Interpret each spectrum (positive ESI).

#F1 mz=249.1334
83.0493 / 20 <C5H7O+>, 89.0598 / 2, 97.0649 / 12 <C6H9O+>, 101.0598 / 5 <C5H9O2+>, 111.0441 / 100 <C6H7O2+>, 115.0755 / 75 <C6H11O2+>, 127.0754 / 2, 129.0547 / 47 <C6H9O3+>, 143.0704 / 54 <C7H11O3+>, 149.0961 / 3, 155.0704 / 49 <C8H11O3+>, 161.0810 / 50 <C7H13O4+>, 173.0810 / 33 <C8H13O4+>, 187.0966 / 51 <C9H15O4+>, 199.0966 / 6 <C10H15O4+>, 217.1073 / 55 <C10H17O5+>, 231.1370 / 2
-> Ion formula C11H21O6+; adduct and structure open. Confidence 1.00. RT = 5.2 min

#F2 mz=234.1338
83.0493 / 4, 89.0598 / 3, 101.0598 / 4, 111.0442 / 21 <C6H7O2+>, 129.0547 / 6 <C6H9O3+>, 155.0704 / 33 <C8H11O3+>, 173.0810 / 45 <C8H13O4+>, 199.0966 / 7 <C10H15O4+>, 217.1073 / 100 <C10H17O5+>
-> Ion formula C10H20NO5+; adduct and structure open. Confidence 1.00. RT = 5.2 min

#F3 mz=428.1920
215.1075 / 20 <C14H15O2+>, 269.1188 / 19 <C17H17O3+>, 273.1121 / 19, 283.1322 / 20 <C18H19O3+>, 287.1282 / 27 <C17H19O4+>, 301.1443 / 31 <C18H21O4+>, 305.1388 / 20 <C17H21O5+>, 315.1233 / 27 <C18H19O5+>, 319.1558 / 26 <C18H23O5+>, 329.1384 / 44 <C19H21O5+>, 333.1343 / 29 <C18H21O6+>, 347.1493 / 60 <C19H23O6+>, 357.1331 / 21 <C20H21O6+>, 361.1292 / 22 <C19H21O7+>, 365.1226 / 21 <C18H21O8+>, 365.1611 / 40 <C19H25O7+>, 375.1442 / 69 <C20H23O7+>, 375.1827 / 23, 379.1401 / 21 <C19H23O8+>, 393.1155 / 27, 393.1559 / 100 <C20H25O8+>, 411.1701 / 43
-> Ion C20H30NO9+, likely [M+NH4]+ of C20H26O9; structure open. Confidence 0.98. RT = 5.3 min

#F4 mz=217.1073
83.0493 / 16 <C5H7O+>, 83.0856 / 2, 85.0649 / 4, 89.0235 / 2, 89.0598 / 9 <C4H9O2+>, 101.0598 / 14 <C5H9O2+>, 111.0441 / 58 <C6H7O2+>, 127.0754 / 5 <C7H11O2+>, 129.0546 / 22 <C6H9O3+>, 155.0703 / 100 <C8H11O3+>, 173.0809 / 91 <C8H13O4+>, 199.0965 / 12 <C10H15O4+>, 217.1072 / 75 <C10H17O5+ (precursor)>
-> Ion formula C10H17O5+; adduct and structure open. May be an in-source fragment. Confidence 0.99. RT = 5.2 min

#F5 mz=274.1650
83.0857 / 31 <C6H11+>, 99.0442 / 28 <C5H7O2+>, 100.0760 / 14 <C5H10NO+>, 101.0598 / 7 <C5H9O2+>, 111.0441 / 18 <C6H7O2+>, 111.0806 / 36 <C7H11O+>, 119.0857 / 8 <C9H11+>, 128.0707 / 59 <C6H10NO2+>, 128.1070 / 100 <C7H14NO+>, 129.0911 / 28 <C7H13O2+>, 146.1177 / 44 <C7H16NO2+>, 161.0963 / 7 <C11H13O+>, 165.0910 / 10 <C10H13O2+>, 179.1070 / 8 <C11H15O2+>, 189.0910 / 10 <C12H13O2+>, 193.1226 / 39 <C12H17O2+>, 211.1328 / 8 <C12H19O3+>, 221.1176 / 10 <C13H17O3+>, 225.1127 / 9 <C12H17O4+>, 239.1281 / 20 <C13H19O4+>, 256.1535 / 23, 257.1393 / 13 <C13H21O5+>
-> Ion formula C13H24NO5+; adduct and structure open. Confidence 0.98. RT = 5.4 min

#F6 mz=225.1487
85.0286 / 62 <C4H5O2+>, 95.0493 / 22 <C6H7O+>, 95.0856 / 11 <C7H11+>, 99.0441 / 46 <C5H7O2+>, 107.0855 / 22 <C8H11+>, 109.0649 / 17 <C7H9O+>, 119.0858 / 10 <C9H11+>, 121.1011 / 16 <C9H13+>, 123.0805 / 17 <C8H11O+>, 123.1168 / 44 <C9H15+>, 137.0962 / 13 <C9H13O+>, 147.1168 / 11 <C11H15+>, 149.0963 / 26 <C10H13O+>, 151.0755 / 10 <C9H11O2+>, 165.0911 / 13 <C10H13O2+>, 165.1273 / 10 <C11H17O+>, 167.1068 / 21 <C10H15O2+>, 183.1379 / 14 <C11H19O2+>, 189.1274 / 14 <C13H17O+>, 207.1044 / 11, 207.1380 / 100 <C13H19O2+>, 225.1485 / 33 <C13H21O3+ (precursor)>
-> Ion formula C13H21O3+; adduct and structure open. Confidence 1.00. RT = 5.3 min

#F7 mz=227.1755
83.0857 / 4, 100.1122 / 100 <C6H14N+>, 209.1652 / 34 <C12H21N2O+>, 227.1758 / 49 <C12H23N2O2+ (precursor)>
-> Ion formula C12H23N2O2+; adduct and structure open. Confidence 1.00. RT = 5.3 min

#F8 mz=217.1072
83.0493 / 16 <C5H7O+>, 83.0857 / 2, 85.0650 / 3, 89.0235 / 2, 89.0598 / 9 <C4H9O2+>, 101.0598 / 14 <C5H9O2+>, 111.0441 / 59 <C6H7O2+>, 127.0755 / 4 <C7H11O2+>, 129.0547 / 23 <C6H9O3+>, 155.0704 / 100 <C8H11O3+>, 173.0810 / 92 <C8H13O4+>, 199.0966 / 11 <C10H15O4+>, 217.1073 / 77 <C10H17O5+ (precursor)>
-> Ion formula C10H17O5+; adduct and structure open. Confidence 0.99. RT = 5.3 min

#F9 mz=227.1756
83.0857 / 4, 100.1121 / 100 <C6H14N+>, 153.0911 / 2, 181.1223 / 2, 209.1195 / 2, 209.1650 / 33 <C12H21N2O+>, 227.1756 / 48 <C12H23N2O2+ (precursor)>
-> Ion formula C12H23N2O2+; adduct and structure open. Confidence 1.00. RT = 5.4 min

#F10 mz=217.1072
83.0493 / 17 <C5H7O+>, 83.0857 / 2, 85.0649 / 3, 89.0235 / 2, 89.0598 / 9 <C4H9O2+>, 101.0598 / 14 <C5H9O2+>, 111.0441 / 60 <C6H7O2+>, 127.0753 / 5 <C7H11O2+>, 129.0547 / 22 <C6H9O3+>, 147.0650 / 2, 155.0703 / 100 <C8H11O3+>, 173.0809 / 93 <C8H13O4+>, 199.0965 / 11 <C10H15O4+>, 217.1072 / 77 <C10H17O5+ (precursor)>
-> Ion formula C10H17O5+; adduct and structure open. Confidence 0.99. RT = 5.4 min

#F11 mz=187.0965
81.0701 / 4, 83.0494 / 14 <C5H7O+>, 89.0235 / 5 <C3H5O3+>, 97.0648 / 2, 99.0805 / 12 <C6H11O+>, 101.0598 / 7 <C5H9O2+>, 103.0391 / 5 <C4H7O3+>, 109.0649 / 5 <C7H9O+>, 111.0442 / 28 <C6H7O2+>, 113.0598 / 3, 115.0755 / 7 <C6H11O2+>, 127.0754 / 10 <C7H11O2+>, 129.0547 / 14 <C6H9O3+>, 137.0600 / 5 <C8H9O2+>, 141.0914 / 3, 143.0704 / 3, 155.0704 / 100 <C8H11O3+>, 187.0967 / 67 <C9H15O4+ (precursor)>
-> Ion formula C9H15O4+; adduct and structure open. Confidence 0.99. RT = 5.2 min

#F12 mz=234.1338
83.0493 / 3, 89.0598 / 3, 101.0598 / 4, 111.0441 / 20 <C6H7O2+>, 129.0547 / 6 <C6H9O3+>, 155.0704 / 31 <C8H11O3+>, 173.0810 / 43 <C8H13O4+>, 199.0966 / 7 <C10H15O4+>, 217.1073 / 100 <C10H17O5+>
-> Ion formula C10H20NO5+; adduct and structure open. Confidence 1.00. RT = 5.3 min

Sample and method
Source given for the study: environmental samples
MS platform: Q Exactive
Study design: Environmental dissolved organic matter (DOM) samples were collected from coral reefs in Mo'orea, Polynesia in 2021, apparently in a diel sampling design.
Material: reef water dissolved organic matter
Setting: coral reef
Dataset: Moorea2021 Diel PearlJam Recharge
